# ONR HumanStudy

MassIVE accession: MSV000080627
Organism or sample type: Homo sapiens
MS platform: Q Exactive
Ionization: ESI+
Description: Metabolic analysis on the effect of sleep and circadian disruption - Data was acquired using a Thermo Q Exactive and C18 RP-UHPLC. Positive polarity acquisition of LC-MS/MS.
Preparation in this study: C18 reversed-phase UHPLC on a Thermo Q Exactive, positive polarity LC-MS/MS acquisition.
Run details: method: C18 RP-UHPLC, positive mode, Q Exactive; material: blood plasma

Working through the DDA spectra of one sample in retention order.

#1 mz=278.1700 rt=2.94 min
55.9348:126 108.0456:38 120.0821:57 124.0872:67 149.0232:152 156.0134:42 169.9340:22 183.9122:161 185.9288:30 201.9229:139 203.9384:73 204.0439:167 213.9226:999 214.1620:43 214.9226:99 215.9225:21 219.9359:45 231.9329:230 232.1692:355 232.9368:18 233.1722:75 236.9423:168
No annotation.

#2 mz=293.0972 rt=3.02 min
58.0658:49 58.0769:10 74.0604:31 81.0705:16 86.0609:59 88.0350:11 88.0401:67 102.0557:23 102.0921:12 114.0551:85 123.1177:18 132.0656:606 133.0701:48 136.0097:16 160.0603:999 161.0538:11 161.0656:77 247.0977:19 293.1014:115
[M+H]+ of EDTA (C10H16N2O8); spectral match. O=C(O)CN(CCN(CC(=O)O)CC(=O)O)CC(=O)O Isomers are not excluded.
Peak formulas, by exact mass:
- m/z 86.0609 C4H8NO+
- m/z 88.0401 C3H6NO2+
- m/z 102.0557 C4H8NO2+
- m/z 114.0551 C5H8NO2+
- m/z 132.0656 C5H10NO3+
- m/z 160.0603 C6H10NO4+

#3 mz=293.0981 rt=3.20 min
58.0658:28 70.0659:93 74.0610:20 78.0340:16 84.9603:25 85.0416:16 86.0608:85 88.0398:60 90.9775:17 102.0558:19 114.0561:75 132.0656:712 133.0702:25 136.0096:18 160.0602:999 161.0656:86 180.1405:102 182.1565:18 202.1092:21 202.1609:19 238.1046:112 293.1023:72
Putatively EDTA (C10H16N2O8, [M+H]+): O=C(O)CN(CCN(CC(=O)O)CC(=O)O)CC(=O)O.
Peak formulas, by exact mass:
- m/z 86.0608 C4H8NO+
- m/z 88.0398 C3H6NO2+
- m/z 102.0558 C4H8NO2+
- m/z 132.0656 C5H10NO3+
- m/z 160.0602 C6H10NO4+

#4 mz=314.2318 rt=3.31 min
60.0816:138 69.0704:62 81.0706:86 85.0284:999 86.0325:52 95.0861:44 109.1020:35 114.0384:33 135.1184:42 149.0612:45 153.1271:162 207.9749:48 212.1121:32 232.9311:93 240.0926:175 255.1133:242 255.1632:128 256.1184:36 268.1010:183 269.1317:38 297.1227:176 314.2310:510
The ion is C17H32NO4+. Class: Fatty Acyls.
Peak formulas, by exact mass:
- m/z 60.0816 C3H10N+
- m/z 69.0704 C5H9+
- m/z 81.0706 C6H9+
- m/z 85.0284 C4H5O2+
- m/z 95.0861 C7H11+
- m/z 153.1271 C10H17O+
- m/z 314.2310 precursor

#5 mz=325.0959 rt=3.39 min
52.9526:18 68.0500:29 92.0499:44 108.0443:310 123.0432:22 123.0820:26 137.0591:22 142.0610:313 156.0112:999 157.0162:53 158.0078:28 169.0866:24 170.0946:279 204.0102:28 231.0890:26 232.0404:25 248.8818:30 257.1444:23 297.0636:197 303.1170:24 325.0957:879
Ion C13H17N4O4S+, likely [M+H]+ of C13H16N4O4S; structure open.
Peak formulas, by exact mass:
- m/z 92.0499 C6H6N+
- m/z 108.0443 C6H6NO+
- m/z 142.0610 C5H8N3O2+
- m/z 156.0112 C6H6NO2S+
- m/z 297.0636 C11H13N4O4S+ loss of C2H4
- m/z 325.0957 precursor
Ranked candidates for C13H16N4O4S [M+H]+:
- CCOc1nc(NS(=O)(=O)c2ccc(N)cc2)cc(OC)n1 (in silico) 9%
- CCOc1cc(NS(=O)(=O)c2ccc(N)cc2)nc(OC)n1 (in silico) 5%
- CCOc1cc(OC)nc(NS(=O)(=O)c2ccc(N)cc2)n1 (in silico) 3%
- not listed 83%
